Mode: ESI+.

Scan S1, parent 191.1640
- Very strong: 59.0494 [C3H7O+]
- Strong: 117.0366
- Medium: 57.0701 [C4H9+], 59.0749, 75.0260, 133.0246, 149.0233
Interpretation: C10H23O3+; most likely C10H22O3 as [M+H]+. No structure assigned. Class: Organooxygen compounds. Confidence 0.93. RT = 13.9 min.
Chance of each structure for C10H22O3 [M+H]+: 1-(1-butoxypropan-2-yloxy)propan-2-ol, CCCCOCC(C)OCC(C)O 0.17 | 3-(3-butoxypropoxy)propan-1-ol, CCCCOCCCOCCCO (in silico) 0.03 | none of these 0.80

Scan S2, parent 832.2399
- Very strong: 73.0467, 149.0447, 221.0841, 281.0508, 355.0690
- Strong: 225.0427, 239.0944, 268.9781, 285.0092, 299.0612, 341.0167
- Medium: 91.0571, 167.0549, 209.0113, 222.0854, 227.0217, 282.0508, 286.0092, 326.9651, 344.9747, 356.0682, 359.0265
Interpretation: Unknown. RT = 13.9 min

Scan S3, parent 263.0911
- Very strong: 191.0336 [C10H7O4+ loss of C4H8O], 263.0915 [C14H15O5+ precursor]
- Strong: 245.0796 [C14H13O4+ loss of H2O]
- Medium: 75.0259, 88.0521, 112.0272, 198.9266, 199.0766, 203.0698 [C12H11O3+ loss of C2H4O2], 217.0506
Interpretation: C14H15O5+; most likely C14H14O5 as [M+H]+. No structure assigned. Confidence 0.96. RT = 14.9 min.
Chance of each structure for C14H14O5 [M+H]+: Khellactone, CC1(C)Oc2ccc3ccc(=O)oc3c2C(O)C1O 0.26 | Rutaretin, CC(C)(O)C1Cc2cc3ccc(=O)oc3c(O)c2O1 0.11 | CC1(C)Oc2ccc3c(=O)ccoc3c2C(O)C1O 0.09 | Smyrindiol, CC(C)(O)C1Oc2cc3oc(=O)ccc3cc2C1O 0.05 | CC1(C)Oc2cc3oc(=O)ccc3cc2C(O)C1O 0.03 | none of these 0.46

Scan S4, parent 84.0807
- Very strong: 84.0807 [C5H10N+ precursor]
- Strong: 55.0543 [C4H7+ loss of CH3N], 56.0495 [C3H6N+ loss of C2H4], 67.0542 [C5H7+ loss of NH3]
- Medium: 55.0377
Interpretation: C5H10N+; most likely C5H9N as [M+H]+. No structure assigned. Confidence 0.96. RT = 14.7 min.
Chance of each structure for C5H9N [M+H]+: 1,2,3,6-Tetrahydropyridine, C1=CCNCC1 0.30 | 2-Methylbutyronitrile, CCC(C)C#N 0.07 | 2-ethylcyclopropen-1-amine, CCC1=C(N)C1 0.06 | none of these 0.57

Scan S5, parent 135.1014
- Very strong: 73.0648 [C4H9O+ loss of C2H6O2]
- Strong: 89.0596 [C4H9O2+ loss of C2H6O]
- Medium: 74.0680
Interpretation: Composition C6H15O3+; not identified further. Confidence 1.00. RT = 14.5 min

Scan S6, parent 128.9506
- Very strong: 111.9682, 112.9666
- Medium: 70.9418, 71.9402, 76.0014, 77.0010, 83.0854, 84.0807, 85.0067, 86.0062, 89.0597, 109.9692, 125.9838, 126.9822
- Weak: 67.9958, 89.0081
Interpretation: Not annotated. RT = 14.5 min

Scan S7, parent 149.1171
- Very strong: 59.0494 [C3H7O+ loss of C4H10O2], 73.0648 [C4H9O+ loss of C3H8O2]
- Medium: 121.0284
- Weak: 128.8591
Interpretation: C7H17O3+; most likely C7H16O3 as [M+H]+. No structure assigned. Class: Organooxygen compounds. Confidence 0.98. RT = 13.7 min.
Chance of each structure for C7H16O3 [M+H]+: 1-(1-methoxypropan-2-yloxy)propan-2-ol, COCC(C)OCC(C)O 0.21 | 2-(2-methoxypropoxy)propan-1-ol, COC(C)COC(C)CO 0.03 | none of these 0.76

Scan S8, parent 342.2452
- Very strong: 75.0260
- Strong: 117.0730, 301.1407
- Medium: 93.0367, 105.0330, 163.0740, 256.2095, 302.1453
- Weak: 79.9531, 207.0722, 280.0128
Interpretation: Unknown. RT = 13.9 min

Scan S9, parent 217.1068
- Very strong: 111.0441 [C6H7O2+], 155.0701 [C8H11O3+ loss of C2H6O2], 173.0807 [C8H13O4+ loss of C2H4O], 217.1062 [C10H17O5+ precursor]
- Strong: 83.0490 [C5H7O+]
- Medium: 55.0543 [C4H7+], 69.0699 [C5H9+], 89.0594 [C4H9O2+], 96.9607, 101.0597 [C5H9O2+], 130.9783, 132.9945, 133.9266, 156.0732, 158.9735, 174.0841, 176.9849, 199.0962 [C10H15O4+ loss of H2O]
Interpretation: Composition C10H17O5+; not identified further. Confidence 0.99. RT = 14.6 min

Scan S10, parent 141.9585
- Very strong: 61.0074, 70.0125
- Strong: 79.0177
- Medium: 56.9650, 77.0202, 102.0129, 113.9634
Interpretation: No confident match or formula. RT = 14.6 min

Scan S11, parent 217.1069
- Very strong: 155.0701 [C8H11O3+ loss of C2H6O2], 173.0807 [C8H13O4+ loss of C2H4O], 217.1062 [C10H17O5+ precursor]
- Strong: 83.0490 [C5H7O+], 111.0439 [C6H7O2+]
- Medium: 69.0698 [C5H9+], 89.0593 [C4H9O2+], 96.9607, 101.0595 [C5H9O2+], 128.9505, 130.9788, 132.9947, 133.9268, 156.0736, 157.9658, 158.9739, 174.0840, 176.9841, 199.0963 [C10H15O4+ loss of H2O]
- Weak: 72.9368, 111.1165, 129.0539
Interpretation: Composition C10H17O5+; not identified further. Confidence 0.99. RT = 15.0 min

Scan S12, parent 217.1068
- Very strong: 111.0441 [C6H7O2+], 155.0702 [C8H11O3+ loss of C2H6O2], 173.0808 [C8H13O4+ loss of C2H4O], 217.1061 [C10H17O5+ precursor]
- Strong: 83.0492 [C5H7O+], 135.9263
- Medium: 55.0545 [C4H7+], 69.0698 [C5H9+], 101.0597 [C5H9O2+], 133.9279, 176.9848, 199.0967 [C10H15O4+ loss of H2O]
- Weak: 84.9597, 96.9608, 111.1167, 113.9641, 156.0735, 158.9739, 174.0845
Interpretation: Composition C10H17O5+; not identified further. Confidence 0.99. RT = 14.5 min

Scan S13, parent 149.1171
- Very strong: 59.0493 [C3H7O+ loss of C4H10O2], 73.0647 [C4H9O+ loss of C3H8O2]
- Medium: 105.0335, 121.0283, 121.0654
- Weak: 80.9278, 108.0995
Interpretation: C7H17O3+; most likely C7H16O3 as [M+H]+. No structure assigned. Confidence 0.98. RT = 14.1 min.
Chance of each structure for C7H16O3 [M+H]+: 1-(1-methoxypropan-2-yloxy)propan-2-ol, COCC(C)OCC(C)O 0.21 | 2-(2-methoxypropoxy)propan-1-ol, COC(C)COC(C)CO 0.03 | none of these 0.76

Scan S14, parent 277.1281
- Very strong: 157.0496 [C7H9O4+]
- Strong: 115.0390 [C5H7O3+]
- Medium: 60.9115, 129.0181 [C5H5O4+]
Interpretation: C12H20O7, seen as [M+H]+; assigned to Triethyl citrate, CCOC(=O)CC(O)(CC(=O)OCC)C(=O)OCC. Confidence 0.96. RT = 13.6 min.
Chance of each structure for C12H20O7 [M+H]+: Triethyl citrate, CCOC(=O)CC(O)(CC(=O)OCC)C(=O)OCC 0.96 | none of these 0.04

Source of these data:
Organisms in the study include: Aspergillaceae sp., Meruliaceae sp.
Acquired on: Q Exactive Plus
Preparation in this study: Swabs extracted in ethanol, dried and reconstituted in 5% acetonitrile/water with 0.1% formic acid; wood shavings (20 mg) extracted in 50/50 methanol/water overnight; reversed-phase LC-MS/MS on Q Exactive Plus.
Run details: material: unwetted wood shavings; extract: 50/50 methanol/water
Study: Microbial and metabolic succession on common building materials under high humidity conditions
Tags: metabolomics, built environment, wood
